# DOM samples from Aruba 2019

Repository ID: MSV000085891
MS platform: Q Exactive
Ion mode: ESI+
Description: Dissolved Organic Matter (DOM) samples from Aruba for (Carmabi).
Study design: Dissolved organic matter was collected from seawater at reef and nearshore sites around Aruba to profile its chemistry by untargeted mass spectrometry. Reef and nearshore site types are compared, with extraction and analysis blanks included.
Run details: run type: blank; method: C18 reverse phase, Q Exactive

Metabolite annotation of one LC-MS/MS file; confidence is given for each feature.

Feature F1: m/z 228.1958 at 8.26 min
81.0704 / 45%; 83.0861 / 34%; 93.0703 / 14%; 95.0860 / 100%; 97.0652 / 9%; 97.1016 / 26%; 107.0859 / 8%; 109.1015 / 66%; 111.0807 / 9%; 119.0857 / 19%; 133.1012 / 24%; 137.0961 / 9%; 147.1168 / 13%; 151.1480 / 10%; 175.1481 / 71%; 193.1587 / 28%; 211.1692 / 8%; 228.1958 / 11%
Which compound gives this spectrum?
Composition C13H26NO2+; not identified further. Class: Fatty Acyls.
Fragment ions: 228.1958 C13H26NO2+ (precursor); 211.1692 C13H23O2+ loss of NH3; 193.1587 C13H21O+ loss of H2O + NH3; 175.1481 C13H19+ loss of 2 H2O + NH3; 151.1480 C11H19+ loss of C2H7NO2; 147.1168 C11H15+ loss of C2H11NO2; 133.1012 C10H13+ loss of C3H13NO2; 119.0857 C9H11+; 111.0807 C7H11O+; 109.1015 C8H13+; 107.0859 C8H11+; 97.1016 C7H13+; 97.0652 C6H9O+; 95.0860 C7H11+; 93.0703 C7H9+; 83.0861 C6H11+; 81.0704 C6H9+

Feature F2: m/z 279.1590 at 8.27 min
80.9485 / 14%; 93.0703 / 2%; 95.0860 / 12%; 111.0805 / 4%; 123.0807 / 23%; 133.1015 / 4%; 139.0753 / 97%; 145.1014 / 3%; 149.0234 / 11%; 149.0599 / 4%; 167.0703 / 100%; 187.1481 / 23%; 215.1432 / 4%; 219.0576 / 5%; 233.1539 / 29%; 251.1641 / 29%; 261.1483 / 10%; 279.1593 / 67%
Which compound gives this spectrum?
Composition C16H23O4+; not identified further.
Fragment ions: 279.1593 C16H23O4+ (precursor); 261.1483 C16H21O3+ loss of H2O; 251.1641 C15H23O3+ loss of CO; 233.1539 C15H21O2+ loss of CH2O2; 187.1481 C14H19+ loss of C2H4O4; 167.0703 C9H11O3+; 149.0234 C8H5O3+; 139.0753 C8H11O2+; 123.0807 C8H11O+; 95.0860 C7H11+

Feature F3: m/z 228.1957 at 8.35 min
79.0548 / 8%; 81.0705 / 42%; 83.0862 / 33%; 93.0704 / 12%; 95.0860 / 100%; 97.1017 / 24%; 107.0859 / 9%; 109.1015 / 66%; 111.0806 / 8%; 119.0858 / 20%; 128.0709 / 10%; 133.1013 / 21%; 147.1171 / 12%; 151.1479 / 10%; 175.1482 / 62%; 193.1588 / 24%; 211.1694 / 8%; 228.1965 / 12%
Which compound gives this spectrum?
Composition C13H26NO2+; not identified further. Class: Fatty Acyls.
Fragment ions: 228.1965 C13H26NO2+ (precursor); 211.1694 C13H23O2+ loss of NH3; 193.1588 C13H21O+ loss of H2O + NH3; 175.1482 C13H19+ loss of 2 H2O + NH3; 151.1479 C11H19+ loss of C2H7NO2; 147.1171 C11H15+ loss of C2H11NO2; 133.1013 C10H13+ loss of C3H13NO2; 128.0709 C6H10NO2+; 119.0858 C9H11+; 111.0806 C7H11O+; 109.1015 C8H13+; 107.0859 C8H11+; 97.1017 C7H13+; 95.0860 C7H11+; 93.0704 C7H9+; 83.0862 C6H11+; 81.0705 C6H9+; 79.0548 C6H7+

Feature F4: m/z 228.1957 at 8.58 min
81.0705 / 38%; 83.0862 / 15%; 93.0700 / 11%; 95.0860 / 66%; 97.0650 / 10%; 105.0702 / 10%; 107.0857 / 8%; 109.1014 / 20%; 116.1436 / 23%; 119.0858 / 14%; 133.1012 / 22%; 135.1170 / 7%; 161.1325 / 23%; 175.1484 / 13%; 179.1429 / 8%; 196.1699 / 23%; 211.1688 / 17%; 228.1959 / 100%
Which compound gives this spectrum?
C13H26NO2+; most likely C13H25NO2 as [M+H]+. No structure assigned.
Fragment ions: 228.1959 C13H26NO2+ (precursor); 211.1688 C13H23O2+ loss of NH3; 196.1699 C12H22NO+ loss of CH4O; 179.1429 C12H19O+ loss of CH7NO; 175.1484 C13H19+ loss of 2 H2O + NH3; 161.1325 C12H17+ loss of CH9NO2; 135.1170 C10H15+ loss of C3H11NO2; 133.1012 C10H13+ loss of C3H13NO2; 119.0858 C9H11+; 116.1436 C7H18N+; 109.1014 C8H13+; 107.0857 C8H11+; 105.0702 C8H9+; 97.0650 C6H9O+; 95.0860 C7H11+; 93.0700 C7H9+; 83.0862 C6H11+; 81.0705 C6H9+

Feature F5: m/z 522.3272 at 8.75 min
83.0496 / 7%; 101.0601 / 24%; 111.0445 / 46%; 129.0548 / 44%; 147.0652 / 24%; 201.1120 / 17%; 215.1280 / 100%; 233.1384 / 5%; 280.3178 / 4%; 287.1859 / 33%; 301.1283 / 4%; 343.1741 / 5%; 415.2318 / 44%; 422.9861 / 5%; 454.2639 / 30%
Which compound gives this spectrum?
C25H48NO10+; most likely C25H44O10 as [M+NH4]+. No structure assigned.
Fragment ions: 287.1859 C15H27O5+; 233.1384 C11H21O5+; 215.1280 C11H19O4+; 201.1120 C10H17O4+; 147.0652 C6H11O4+; 129.0548 C6H9O3+; 111.0445 C6H7O2+; 101.0601 C5H9O2+; 83.0496 C5H7O+

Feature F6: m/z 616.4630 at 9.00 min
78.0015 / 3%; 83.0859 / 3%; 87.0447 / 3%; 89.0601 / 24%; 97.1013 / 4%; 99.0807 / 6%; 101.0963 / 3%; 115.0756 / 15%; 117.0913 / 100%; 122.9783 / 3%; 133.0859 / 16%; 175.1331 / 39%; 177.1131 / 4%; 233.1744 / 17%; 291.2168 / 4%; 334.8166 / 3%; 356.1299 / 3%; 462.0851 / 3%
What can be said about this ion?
PPG (10), CC(O)COC(C)COC(C)COC(C)COC(C)COC(C)COC(C)COC(C)COC(C)COC(C)CO or a close isomer (C30H62O11, [M+NH4]+). Class: Organooxygen compounds.
Possible structures for C30H62O11 [M+NH4]+ (probability): 46% PPG (10), CC(O)COC(C)COC(C)COC(C)COC(C)COC(C)COC(C)COC(C)COC(C)COC(C)CO; 10% CC(O)COC(C)COC(C)COC(C)COC(C)COCC(C)OCC(C)OCC(C)OCC(C)OCC(C)O; 44% none of these
Fragment ions: 233.1744 C12H25O4+; 175.1331 C9H19O3+; 133.0859 C6H13O3+; 117.0913 C6H13O2+; 115.0756 C6H11O2+; 99.0807 C6H11O+; 97.1013 C7H13+; 89.0601 C4H9O2+

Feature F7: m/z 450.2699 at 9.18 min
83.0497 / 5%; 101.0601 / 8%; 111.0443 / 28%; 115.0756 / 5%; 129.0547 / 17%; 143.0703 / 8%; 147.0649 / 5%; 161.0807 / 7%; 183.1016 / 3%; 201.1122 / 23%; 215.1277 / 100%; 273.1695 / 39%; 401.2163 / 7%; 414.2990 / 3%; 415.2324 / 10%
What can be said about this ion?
C21H40NO9+; most likely C21H36O9 as [M+NH4]+. No structure assigned.
Fragment ions: 415.2324 C21H35O8+ loss of H2O + NH3; 273.1695 C14H25O5+; 215.1277 C11H19O4+; 201.1122 C10H17O4+; 161.0807 C7H13O4+; 147.0649 C6H11O4+; 143.0703 C7H11O3+; 129.0547 C6H9O3+; 115.0756 C6H11O2+; 111.0443 C6H7O2+; 101.0601 C5H9O2+; 83.0497 C5H7O+

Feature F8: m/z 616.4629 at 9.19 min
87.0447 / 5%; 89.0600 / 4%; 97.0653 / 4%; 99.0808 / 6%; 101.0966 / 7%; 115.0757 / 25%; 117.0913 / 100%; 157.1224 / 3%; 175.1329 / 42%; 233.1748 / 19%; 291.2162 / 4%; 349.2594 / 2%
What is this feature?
PPG (10), CC(O)COC(C)COC(C)COC(C)COC(C)COC(C)COC(C)COC(C)COC(C)COC(C)CO or a close isomer (C30H62O11, [M+NH4]+). Class: Organooxygen compounds.
Possible structures for C30H62O11 [M+NH4]+ (probability): 48% PPG (10), CC(O)COC(C)COC(C)COC(C)COC(C)COC(C)COC(C)COC(C)COC(C)COC(C)CO; 10% CC(O)COC(C)COC(C)COC(C)COC(C)COCC(C)OCC(C)OCC(C)OCC(C)OCC(C)O; 42% none of these
Fragment ions: 233.1748 C12H25O4+; 175.1329 C9H19O3+; 117.0913 C6H13O2+; 115.0757 C6H11O2+; 101.0966 C6H13O+; 99.0808 C6H11O+; 87.0447 C4H7O2+

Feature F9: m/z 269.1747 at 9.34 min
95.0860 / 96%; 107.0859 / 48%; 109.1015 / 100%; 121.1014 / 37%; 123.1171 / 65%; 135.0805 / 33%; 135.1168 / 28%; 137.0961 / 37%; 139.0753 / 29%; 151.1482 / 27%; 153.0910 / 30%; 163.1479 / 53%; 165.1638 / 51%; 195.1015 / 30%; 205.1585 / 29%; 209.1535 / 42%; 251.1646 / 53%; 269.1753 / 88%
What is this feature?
Composition C15H25O4+; not identified further.
Fragment ions: 269.1753 C15H25O4+ (precursor); 251.1646 C15H23O3+ loss of H2O; 209.1535 C13H21O2+ loss of C2H4O2; 205.1585 C14H21O+ loss of CH2O2 + H2O; 195.1015 C11H15O3+ loss of C4H10O; 165.1638 C12H21+; 163.1479 C12H19+; 153.0910 C9H13O2+; 151.1482 C11H19+; 139.0753 C8H11O2+; 137.0961 C9H13O+; 135.1168 C10H15+; 135.0805 C9H11O+; 123.1171 C9H15+; 121.1014 C9H13+; 109.1015 C8H13+; 107.0859 C8H11+; 95.0860 C7H11+

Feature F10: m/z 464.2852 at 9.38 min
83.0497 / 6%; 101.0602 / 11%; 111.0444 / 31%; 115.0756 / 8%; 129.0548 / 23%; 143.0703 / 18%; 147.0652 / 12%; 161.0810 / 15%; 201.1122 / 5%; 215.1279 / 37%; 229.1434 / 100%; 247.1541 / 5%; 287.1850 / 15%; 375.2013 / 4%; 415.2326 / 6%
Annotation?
C22H42NO9+; most likely C22H38O9 as [M+NH4]+. No structure assigned.
Fragment ions: 415.2326 C21H35O8+ loss of CH7NO; 287.1850 C15H27O5+; 247.1541 C12H23O5+; 229.1434 C12H21O4+; 215.1279 C11H19O4+; 201.1122 C10H17O4+; 161.0810 C7H13O4+; 147.0652 C6H11O4+; 143.0703 C7H11O3+; 129.0548 C6H9O3+; 115.0756 C6H11O2+; 111.0444 C6H7O2+; 101.0602 C5H9O2+; 83.0497 C5H7O+

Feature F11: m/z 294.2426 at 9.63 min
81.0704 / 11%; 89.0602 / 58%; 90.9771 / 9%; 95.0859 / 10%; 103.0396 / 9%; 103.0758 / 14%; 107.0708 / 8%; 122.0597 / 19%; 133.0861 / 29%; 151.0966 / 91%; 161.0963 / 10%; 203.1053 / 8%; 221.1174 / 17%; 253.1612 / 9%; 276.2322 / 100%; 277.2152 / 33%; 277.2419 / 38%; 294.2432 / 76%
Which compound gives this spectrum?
Composition C18H32NO2+; not identified further.
Fragment ions: 294.2432 C18H32NO2+ (precursor); 276.2322 C18H30NO+ loss of H2O; 161.0963 C11H13O+; 122.0597 C7H8NO+; 103.0758 C5H11O2+; 95.0859 C7H11+; 81.0704 C6H9+

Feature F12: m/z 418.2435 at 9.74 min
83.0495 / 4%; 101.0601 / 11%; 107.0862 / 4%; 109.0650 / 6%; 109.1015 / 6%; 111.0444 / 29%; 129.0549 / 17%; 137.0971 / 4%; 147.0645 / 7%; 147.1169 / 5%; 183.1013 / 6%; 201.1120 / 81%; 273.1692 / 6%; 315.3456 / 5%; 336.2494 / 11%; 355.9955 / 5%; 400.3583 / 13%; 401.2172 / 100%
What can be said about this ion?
Composition C20H36NO8+; not identified further. Class: Carboxylic acids and derivatives.
Fragment ions: 401.2172 C20H33O8+ loss of NH3; 273.1692 C14H25O5+; 201.1120 C10H17O4+; 183.1013 C10H15O3+; 147.1169 C11H15+; 147.0645 C6H11O4+; 137.0971 C9H13O+; 129.0549 C6H9O3+; 111.0444 C6H7O2+; 109.1015 C8H13+; 109.0650 C7H9O+; 107.0862 C8H11+; 101.0601 C5H9O2+

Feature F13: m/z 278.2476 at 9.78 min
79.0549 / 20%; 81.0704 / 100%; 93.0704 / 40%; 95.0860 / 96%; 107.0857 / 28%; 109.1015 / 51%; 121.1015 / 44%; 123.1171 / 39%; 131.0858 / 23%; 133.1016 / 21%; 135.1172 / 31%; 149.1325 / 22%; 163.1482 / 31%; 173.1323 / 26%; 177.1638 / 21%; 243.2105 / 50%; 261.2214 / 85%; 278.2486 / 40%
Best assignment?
Composition C18H32NO+; not identified further.
Fragment ions: 278.2486 C18H32NO+ (precursor); 261.2214 C18H29O+ loss of NH3; 243.2105 C18H27+ loss of H2O + NH3; 177.1638 C13H21+; 163.1482 C12H19+; 149.1325 C11H17+; 135.1172 C10H15+; 133.1016 C10H13+; 131.0858 C10H11+; 123.1171 C9H15+; 121.1015 C9H13+; 109.1015 C8H13+; 107.0857 C8H11+; 95.0860 C7H11+; 93.0704 C7H9+; 81.0704 C6H9+; 79.0549 C6H7+

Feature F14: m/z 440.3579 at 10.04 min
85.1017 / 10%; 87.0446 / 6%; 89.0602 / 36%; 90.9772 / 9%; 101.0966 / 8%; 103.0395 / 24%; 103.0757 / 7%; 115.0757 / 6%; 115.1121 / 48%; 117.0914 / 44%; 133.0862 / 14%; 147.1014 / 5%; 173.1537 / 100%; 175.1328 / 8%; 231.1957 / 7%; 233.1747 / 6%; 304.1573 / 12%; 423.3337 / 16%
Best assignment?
C22H50NO7+; most likely C22H46O7 as [M+NH4]+. No structure assigned. Class: Organooxygen compounds.
Possible structures for C22H46O7 [M+NH4]+ (probability): 24% CCCCOCC(C)OCC(C)OCC(C)OCC(C)OCC(C)OCC(C)O; 7% CCCCOC(C)COC(C)COC(C)COC(C)COC(C)COC(C)CO; 69% none of these
Fragment ions: 423.3337 C22H47O7+ loss of NH3; 233.1747 C12H25O4+; 231.1957 C13H27O3+; 175.1328 C9H19O3+; 173.1537 C10H21O2+; 147.1014 C7H15O3+; 133.0862 C6H13O3+; 117.0914 C6H13O2+; 115.1121 C7H15O+; 115.0757 C6H11O2+; 103.0757 C5H11O2+; 103.0395 C4H7O3+; 101.0966 C6H13O+; 89.0602 C4H9O2+; 87.0446 C4H7O2+; 85.1017 C6H13+

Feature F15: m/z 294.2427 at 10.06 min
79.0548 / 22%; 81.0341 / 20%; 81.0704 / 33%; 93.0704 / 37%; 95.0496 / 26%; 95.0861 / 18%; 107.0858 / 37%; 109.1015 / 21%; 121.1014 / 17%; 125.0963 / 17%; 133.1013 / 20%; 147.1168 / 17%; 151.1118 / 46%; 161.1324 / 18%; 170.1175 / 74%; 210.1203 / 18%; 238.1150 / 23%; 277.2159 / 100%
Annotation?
Composition C18H32NO2+; not identified further.
Fragment ions: 277.2159 C18H29O2+ loss of NH3; 170.1175 C9H16NO2+; 161.1324 C12H17+; 151.1118 C10H15O+; 147.1168 C11H15+; 133.1013 C10H13+; 125.0963 C8H13O+; 121.1014 C9H13+; 109.1015 C8H13+; 107.0858 C8H11+; 95.0861 C7H11+; 95.0496 C6H7O+; 93.0704 C7H9+; 81.0704 C6H9+; 81.0341 C5H5O+; 79.0548 C6H7+

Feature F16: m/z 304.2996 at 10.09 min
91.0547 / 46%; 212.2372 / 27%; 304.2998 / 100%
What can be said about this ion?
Benzododecinium, CCCCCCCCCCCC[N+](C)(C)Cc1ccccc1 or a close isomer (C21H38N, [M]+). Class: Benzene and substituted derivatives.
Possible structures for C21H38N [M]+ (probability): 97% Benzododecinium, CCCCCCCCCCCC[N+](C)(C)Cc1ccccc1; 3% none of these
Fragment ions: 304.2998 C21H38N+ (precursor); 212.2372 C14H30N+ loss of C7H8; 91.0547 C7H7+

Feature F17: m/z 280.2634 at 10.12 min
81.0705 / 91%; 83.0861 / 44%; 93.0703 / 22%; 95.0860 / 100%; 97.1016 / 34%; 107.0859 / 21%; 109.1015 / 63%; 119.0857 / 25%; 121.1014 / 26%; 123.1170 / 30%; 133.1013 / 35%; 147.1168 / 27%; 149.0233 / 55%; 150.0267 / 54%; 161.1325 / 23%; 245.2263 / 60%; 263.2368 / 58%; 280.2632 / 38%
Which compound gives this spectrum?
Composition C18H34NO+; not identified further.
Fragment ions: 280.2632 C18H34NO+ (precursor); 263.2368 C18H31O+ loss of NH3; 245.2263 C18H29+ loss of H2O + NH3; 147.1168 C11H15+; 133.1013 C10H13+; 123.1170 C9H15+; 121.1014 C9H13+; 119.0857 C9H11+; 109.1015 C8H13+; 107.0859 C8H11+; 97.1016 C7H13+; 95.0860 C7H11+; 93.0703 C7H9+; 83.0861 C6H11+; 81.0705 C6H9+

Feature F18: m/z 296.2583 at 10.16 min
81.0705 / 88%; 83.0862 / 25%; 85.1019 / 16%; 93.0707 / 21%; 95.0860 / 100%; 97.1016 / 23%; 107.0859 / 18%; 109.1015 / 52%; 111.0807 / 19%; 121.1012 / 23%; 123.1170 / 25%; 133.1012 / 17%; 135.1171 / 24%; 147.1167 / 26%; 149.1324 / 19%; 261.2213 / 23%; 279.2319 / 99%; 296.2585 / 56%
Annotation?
Composition C18H34NO2+; not identified further.
Fragment ions: 296.2585 C18H34NO2+ (precursor); 279.2319 C18H31O2+ loss of NH3; 261.2213 C18H29O+ loss of H2O + NH3; 149.1324 C11H17+; 147.1167 C11H15+; 135.1171 C10H15+; 133.1012 C10H13+; 123.1170 C9H15+; 121.1012 C9H13+; 111.0807 C7H11O+; 109.1015 C8H13+; 107.0859 C8H11+; 97.1016 C7H13+; 95.0860 C7H11+; 93.0707 C7H9+; 85.1019 C6H13+; 83.0862 C6H11+; 81.0705 C6H9+

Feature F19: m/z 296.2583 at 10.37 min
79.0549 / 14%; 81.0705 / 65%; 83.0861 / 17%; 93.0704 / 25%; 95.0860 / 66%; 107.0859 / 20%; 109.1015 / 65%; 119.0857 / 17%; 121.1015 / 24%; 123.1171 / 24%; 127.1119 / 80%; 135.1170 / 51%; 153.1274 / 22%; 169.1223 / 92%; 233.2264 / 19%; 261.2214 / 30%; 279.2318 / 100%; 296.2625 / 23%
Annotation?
Composition C18H34NO2+; not identified further.
Fragment ions: 279.2318 C18H31O2+ loss of NH3; 261.2214 C18H29O+ loss of H2O + NH3; 233.2264 C17H29+ loss of CH5NO2; 169.1223 C10H17O2+; 153.1274 C10H17O+; 135.1170 C10H15+; 127.1119 C8H15O+; 123.1171 C9H15+; 121.1015 C9H13+; 119.0857 C9H11+; 109.1015 C8H13+; 107.0859 C8H11+; 95.0860 C7H11+; 93.0704 C7H9+; 83.0861 C6H11+; 81.0705 C6H9+; 79.0549 C6H7+

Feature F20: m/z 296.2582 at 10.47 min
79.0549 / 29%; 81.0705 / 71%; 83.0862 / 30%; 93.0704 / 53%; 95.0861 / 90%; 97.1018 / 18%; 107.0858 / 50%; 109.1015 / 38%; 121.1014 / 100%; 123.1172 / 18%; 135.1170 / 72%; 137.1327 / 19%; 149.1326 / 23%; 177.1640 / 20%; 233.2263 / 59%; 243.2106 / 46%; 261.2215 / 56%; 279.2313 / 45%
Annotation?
Composition C18H34NO2+; not identified further.
Fragment ions: 261.2215 C18H29O+ loss of H2O + NH3; 243.2106 C18H27+ loss of 2 H2O + NH3; 233.2263 C17H29+ loss of CH5NO2; 177.1640 C13H21+; 149.1326 C11H17+; 137.1327 C10H17+; 135.1170 C10H15+; 123.1172 C9H15+; 121.1014 C9H13+; 109.1015 C8H13+; 107.0858 C8H11+; 97.1018 C7H13+; 95.0861 C7H11+; 93.0704 C7H9+; 83.0862 C6H11+; 81.0705 C6H9+; 79.0549 C6H7+

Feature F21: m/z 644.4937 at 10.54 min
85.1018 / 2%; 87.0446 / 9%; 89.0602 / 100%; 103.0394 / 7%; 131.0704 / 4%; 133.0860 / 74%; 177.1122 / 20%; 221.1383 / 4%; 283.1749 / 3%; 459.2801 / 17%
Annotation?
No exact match. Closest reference: Polidocanol, CCCCCCCCCCCCOCCOCCOCCOCCOCCOCCOCCOCCOCCO ([M+NH4]+ 600.4681), shifted by +44.0262 (+C2H4O). Formula C32H66O11, [M+NH4]+. The formula is firmer than the structure.
Fragment ions: 459.2801 C20H43O11+; 283.1749 C12H27O7+; 221.1383 C10H21O5+; 177.1122 C8H17O4+; 133.0860 C6H13O3+; 131.0704 C6H11O3+; 89.0602 C4H9O2+; 87.0446 C4H7O2+; 85.1018 C6H13+

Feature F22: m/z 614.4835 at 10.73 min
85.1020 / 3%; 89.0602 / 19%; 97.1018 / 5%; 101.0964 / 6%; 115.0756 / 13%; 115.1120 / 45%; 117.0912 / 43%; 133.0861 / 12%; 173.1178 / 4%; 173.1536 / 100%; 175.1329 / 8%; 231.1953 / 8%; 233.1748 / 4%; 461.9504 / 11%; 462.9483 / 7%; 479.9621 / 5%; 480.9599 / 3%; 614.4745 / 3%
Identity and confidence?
C31H68NO10+; most likely C31H64O10 as [M+NH4]+. No structure assigned. Class: Organooxygen compounds.
Possible structures for C31H64O10 [M+NH4]+ (probability): 43% CCCCOCC(C)OCC(C)OCC(C)OCC(C)OCC(C)OCC(C)OCC(C)OCC(C)OCC(C)O; 14% CCCCOC(C)COC(C)COC(C)COC(C)COC(C)COC(C)COC(C)COC(C)COC(C)CO; 43% none of these
Fragment ions: 231.1953 C13H27O3+; 175.1329 C9H19O3+; 173.1536 C10H21O2+; 173.1178 C9H17O3+; 133.0861 C6H13O3+; 117.0912 C6H13O2+; 115.1120 C7H15O+; 115.0756 C6H11O2+; 101.0964 C6H13O+; 97.1018 C7H13+; 89.0602 C4H9O2+

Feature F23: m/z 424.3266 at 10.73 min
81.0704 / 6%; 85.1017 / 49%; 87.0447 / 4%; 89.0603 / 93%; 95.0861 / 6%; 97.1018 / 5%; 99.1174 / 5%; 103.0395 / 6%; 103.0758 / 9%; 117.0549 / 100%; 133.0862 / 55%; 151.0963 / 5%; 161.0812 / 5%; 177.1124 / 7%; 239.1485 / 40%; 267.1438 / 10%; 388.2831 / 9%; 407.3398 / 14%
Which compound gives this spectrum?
C21H46NO7+; most likely C21H42O7 as [M+NH4]+. No structure assigned.
Fragment ions: 267.1438 C11H23O7+; 239.1485 C10H23O6+; 177.1124 C8H17O4+; 161.0812 C7H13O4+; 151.0963 C6H15O4+; 133.0862 C6H13O3+; 117.0549 C5H9O3+; 103.0758 C5H11O2+; 103.0395 C4H7O3+; 99.1174 C7H15+; 97.1018 C7H13+; 95.0861 C7H11+; 89.0603 C4H9O2+; 87.0447 C4H7O2+; 85.1017 C6H13+; 81.0704 C6H9+

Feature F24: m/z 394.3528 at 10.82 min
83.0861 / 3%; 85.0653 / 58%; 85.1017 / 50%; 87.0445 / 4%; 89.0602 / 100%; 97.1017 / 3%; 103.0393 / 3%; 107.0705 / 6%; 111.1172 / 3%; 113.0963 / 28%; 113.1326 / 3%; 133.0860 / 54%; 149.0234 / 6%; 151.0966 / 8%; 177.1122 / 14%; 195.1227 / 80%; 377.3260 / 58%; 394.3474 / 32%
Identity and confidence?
C21H48NO5+; most likely C21H44O5 as [M+NH4]+. No structure assigned. Class: Organooxygen compounds.
Possible structures for C21H44O5 [M+NH4]+ (probability): 39% 2-[2-[2-(2-tridecoxyethoxy)ethoxy]ethoxy]ethanol, CCCCCCCCCCCCCOCCOCCOCCOCCO; 11% 2-[2-[2-[2-(11-methyldodecoxy)ethoxy]ethoxy]ethoxy]ethanol, CC(C)CCCCCCCCCCOCCOCCOCCOCCO; 3% CCCCCCCCCC(C)CCOCCOCCOCCOCCO (in silico); 47% none of these
Fragment ions: 377.3260 C21H45O5+ loss of NH3; 195.1227 C8H19O5+; 151.0966 C6H15O4+; 113.0963 C7H13O+; 107.0705 C4H11O3+; 87.0445 C4H7O2+; 85.1017 C6H13+; 85.0653 C5H9O+

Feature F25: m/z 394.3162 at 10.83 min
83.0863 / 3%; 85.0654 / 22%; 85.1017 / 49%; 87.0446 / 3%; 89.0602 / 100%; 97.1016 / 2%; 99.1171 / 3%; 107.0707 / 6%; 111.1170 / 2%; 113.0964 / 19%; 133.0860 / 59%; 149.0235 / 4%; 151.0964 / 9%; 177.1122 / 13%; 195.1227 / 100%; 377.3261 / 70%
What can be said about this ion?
C20H44NO6+; most likely C20H40O6 as [M+NH4]+. No structure assigned.
Fragment ions: 195.1227 C8H19O5+; 177.1122 C8H17O4+; 151.0964 C6H15O4+; 133.0860 C6H13O3+; 113.0964 C7H13O+; 107.0707 C4H11O3+; 89.0602 C4H9O2+; 85.1017 C6H13+; 85.0654 C5H9O+

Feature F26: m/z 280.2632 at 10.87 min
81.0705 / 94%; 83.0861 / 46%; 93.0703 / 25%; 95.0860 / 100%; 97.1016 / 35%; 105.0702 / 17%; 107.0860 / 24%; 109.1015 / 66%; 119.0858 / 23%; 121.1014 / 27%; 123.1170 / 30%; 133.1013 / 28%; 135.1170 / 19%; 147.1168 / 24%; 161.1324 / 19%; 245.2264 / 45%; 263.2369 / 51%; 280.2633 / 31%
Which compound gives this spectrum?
Composition C18H34NO+; not identified further. Class: Fatty Acyls.
Fragment ions: 280.2633 C18H34NO+ (precursor); 263.2369 C18H31O+ loss of NH3; 245.2264 C18H29+ loss of H2O + NH3; 147.1168 C11H15+; 135.1170 C10H15+; 133.1013 C10H13+; 123.1170 C9H15+; 121.1014 C9H13+; 119.0858 C9H11+; 109.1015 C8H13+; 107.0860 C8H11+; 105.0702 C8H9+; 97.1016 C7H13+; 95.0860 C7H11+; 93.0703 C7H9+; 83.0861 C6H11+; 81.0705 C6H9+

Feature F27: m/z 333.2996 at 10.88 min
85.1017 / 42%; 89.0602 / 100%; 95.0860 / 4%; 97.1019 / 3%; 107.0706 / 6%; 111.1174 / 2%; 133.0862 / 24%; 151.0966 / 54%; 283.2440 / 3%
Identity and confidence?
Composition C19H41O4+; not identified further. Class: Organooxygen compounds.
Fragment ions: 151.0966 C6H15O4+; 107.0706 C4H11O3+; 85.1017 C6H13+

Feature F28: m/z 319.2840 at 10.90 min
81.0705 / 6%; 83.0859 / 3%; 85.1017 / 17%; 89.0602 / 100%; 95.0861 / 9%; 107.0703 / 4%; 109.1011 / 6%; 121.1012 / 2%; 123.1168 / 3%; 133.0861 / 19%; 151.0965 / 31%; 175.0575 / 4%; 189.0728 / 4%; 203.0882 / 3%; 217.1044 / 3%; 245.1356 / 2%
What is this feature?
Formula C18H38O4, ion [M+H]+. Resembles Triethylene Glycol Monododecyl Ether (CCCCCCCCCCCCOCCOCCOCCO) but not peak for peak; possibly an isomer. Branching and double-bond position are not determined by this spectrum.
Fragment ions: 151.0965 C6H15O4+; 107.0703 C4H11O3+; 85.1017 C6H13+

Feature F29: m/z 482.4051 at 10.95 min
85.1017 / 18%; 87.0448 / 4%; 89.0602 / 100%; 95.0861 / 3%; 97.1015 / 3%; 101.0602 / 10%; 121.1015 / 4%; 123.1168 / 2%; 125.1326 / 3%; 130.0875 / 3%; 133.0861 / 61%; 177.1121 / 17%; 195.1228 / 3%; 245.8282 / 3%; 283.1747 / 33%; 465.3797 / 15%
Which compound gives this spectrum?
C25H56NO7+; most likely C25H52O7 as [M+NH4]+. No structure assigned. Class: Organooxygen compounds.
Possible structures for C25H52O7 [M+NH4]+ (probability): 30% CCCCCCCCCCCCCOCCOCCOCCOCCOCCOCCO; 9% CC(C)CCCCCCCCCCOCCOCCOCCOCCOCCOCCO; 61% none of these
Fragment ions: 465.3797 C25H53O7+ loss of NH3; 283.1747 C12H27O7+; 101.0602 C5H9O2+; 85.1017 C6H13+
